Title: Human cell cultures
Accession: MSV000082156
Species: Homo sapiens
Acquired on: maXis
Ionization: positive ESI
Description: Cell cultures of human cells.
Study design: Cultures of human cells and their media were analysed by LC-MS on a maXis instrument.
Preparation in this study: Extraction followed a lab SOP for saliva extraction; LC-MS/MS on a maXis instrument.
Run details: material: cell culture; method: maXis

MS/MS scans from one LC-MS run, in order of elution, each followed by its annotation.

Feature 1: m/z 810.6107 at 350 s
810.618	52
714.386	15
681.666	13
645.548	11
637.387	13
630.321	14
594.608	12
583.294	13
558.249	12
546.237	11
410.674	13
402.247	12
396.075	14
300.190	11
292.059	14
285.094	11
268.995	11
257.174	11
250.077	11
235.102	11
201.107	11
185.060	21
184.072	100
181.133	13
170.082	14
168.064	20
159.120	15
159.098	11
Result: phosphatidylcholine; PC 38:4; C46H84NO8P; [M+H]+.
Assigned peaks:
  m/z 285.094 C20H13O2+
  m/z 257.174 C14H25O4+
  m/z 185.060 C12H9O2+
  m/z 170.082 C8H12NO3+

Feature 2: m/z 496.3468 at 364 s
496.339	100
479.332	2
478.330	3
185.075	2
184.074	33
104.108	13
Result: Ion formula C24H51NO7P+; adduct and structure open. Likely class: Glycerophospholipids. Confidence 0.99.
Assigned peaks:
  m/z 496.339 C24H51NO7P+ (precursor)
  m/z 478.330 C24H49NO6P+ (loss of H2O)
  m/z 184.074 C5H15NO4P+
  m/z 104.108 C5H14NO+

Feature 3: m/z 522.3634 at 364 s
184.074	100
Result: Ion formula C26H53NO7P+; adduct and structure open. Likely class: Glycerophospholipids. Confidence 1.00.
Assigned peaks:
  m/z 184.074 C5H15NO4P+

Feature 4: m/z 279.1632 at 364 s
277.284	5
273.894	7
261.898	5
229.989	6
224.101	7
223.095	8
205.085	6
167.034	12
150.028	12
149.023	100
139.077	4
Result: Likely formula C16H22O4 ([M+H]+, ion C16H23O4+). Confidence 1.00.
Assigned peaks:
  m/z 205.085 C12H13O3+ (loss of C4H10O)
  m/z 167.034 C8H7O4+
  m/z 149.023 C8H5O3+
  m/z 139.077 C8H11O2+
Ranked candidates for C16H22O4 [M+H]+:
  Diisobutyl phthalate, CC(C)COC(=O)c1ccccc1C(=O)OCC(C)C (7%)
  Dibutyl terephthalate, CCCCOC(=O)c1ccc(C(=O)OCCCC)cc1 (3%)
  not listed (90%)

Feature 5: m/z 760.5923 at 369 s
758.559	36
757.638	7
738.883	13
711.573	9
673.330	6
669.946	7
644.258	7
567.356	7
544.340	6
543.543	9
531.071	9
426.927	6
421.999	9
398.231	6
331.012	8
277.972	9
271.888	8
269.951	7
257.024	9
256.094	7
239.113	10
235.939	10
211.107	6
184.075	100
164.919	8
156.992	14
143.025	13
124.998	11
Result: Lipid: PC 34:1 (C42H82NO8P, [M+H]+).
Assigned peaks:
  m/z 543.543 C34H71O4+
  m/z 256.094 C8H19NO6P+

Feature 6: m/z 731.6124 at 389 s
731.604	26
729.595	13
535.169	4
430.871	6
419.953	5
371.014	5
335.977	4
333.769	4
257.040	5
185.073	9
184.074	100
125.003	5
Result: SM 36:1;O2, C41H83N2O6P, [M+H]+; sphingomyelin by its class-specific fragments.
Assigned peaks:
  m/z 731.604 C41H84N2O6P+ (precursor)
  m/z 184.074 C5H15NO4P+

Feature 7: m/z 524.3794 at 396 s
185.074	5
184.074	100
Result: Ion formula C26H55NO7P+; adduct and structure open. Confidence 1.00.
Assigned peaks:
  m/z 184.074 C5H15NO4P+

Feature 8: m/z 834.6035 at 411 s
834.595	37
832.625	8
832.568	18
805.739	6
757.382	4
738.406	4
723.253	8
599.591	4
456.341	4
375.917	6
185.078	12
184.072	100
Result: phosphatidylcholine; PC 40:6; C48H84NO8P; [M+H]+.

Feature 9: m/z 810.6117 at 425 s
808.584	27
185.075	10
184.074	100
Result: Likely formula C46H84NO8P ([M+H]+, ion C46H85NO8P+). Likely class: Glycerophospholipids. Confidence 0.96.
Assigned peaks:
  m/z 184.074 C5H15NO4P+

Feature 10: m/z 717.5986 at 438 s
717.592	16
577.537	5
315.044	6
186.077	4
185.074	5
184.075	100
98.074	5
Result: sphingomyelin; SM 35:1;O2; C40H81N2O6P; [M+H]+.

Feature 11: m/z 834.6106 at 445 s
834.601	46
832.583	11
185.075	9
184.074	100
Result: Lipid: PC 40:6 (C48H84NO8P, [M+H]+).
Assigned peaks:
  m/z 834.601 C48H85NO8P+ (precursor)
  m/z 184.074 C5H15NO4P+

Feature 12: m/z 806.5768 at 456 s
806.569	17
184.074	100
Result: Fragments are those of a phosphatidylcholine. Mass fits PC 38:6, C46H80NO8P, as [M+H]+.
Assigned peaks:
  m/z 806.569 C46H81NO8P+ (precursor)
  m/z 184.074 C5H15NO4P+
